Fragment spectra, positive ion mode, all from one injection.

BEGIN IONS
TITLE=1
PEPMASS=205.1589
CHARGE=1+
93.0701 999 C7H9+
149.1326 985 C11H17+
121.1014 913 C9H13+
205.1592 859 C14H21O+ precursor
187.1483 828 C14H19+
159.1173 551 C12H15+
131.0858 520 C10H11+
175.1482 306 C13H19+
119.0856 273 C9H11+
177.1637 227 C13H21+
147.1165 96 C11H15+
143.0867 90 C11H11+
133.1012 86 C10H13+
158.1091 82
END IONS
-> The ion is C14H21O+. Confidence 1.00. It comes off at 17.2 min.

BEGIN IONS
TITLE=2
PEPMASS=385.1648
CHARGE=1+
385.1631 999 C22H25O6+ precursor
309.1127 404 C19H17O4+
339.1596 375 C21H23O4+
323.1270 53
165.0907 44 C10H13O2+
166.0989 26
307.1328 24 C20H19O3+
367.1886 20
309.0799 19
167.1073 16 C10H15O2+
277.1220 15
177.0911 13
295.1328 13
291.0969 13
END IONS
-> The ion is C22H25O6+. Confidence 0.99. It comes off at 17.2 min.

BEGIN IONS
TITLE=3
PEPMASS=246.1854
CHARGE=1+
205.1591 999 C14H21O+
93.0701 287 C7H9+
149.1326 264 C11H17+
121.1015 249 C9H13+
131.0858 181 C10H11+
187.1487 168 C14H19+
159.1171 128 C12H15+
143.0858 78 C11H11+
177.1639 58 C13H21+
223.1702 24
158.1092 23
END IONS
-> The ion is C16H24NO+. Confidence 0.93. It comes off at 17.2 min.

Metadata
Organism or sample type: Eurotium cristatum
Project: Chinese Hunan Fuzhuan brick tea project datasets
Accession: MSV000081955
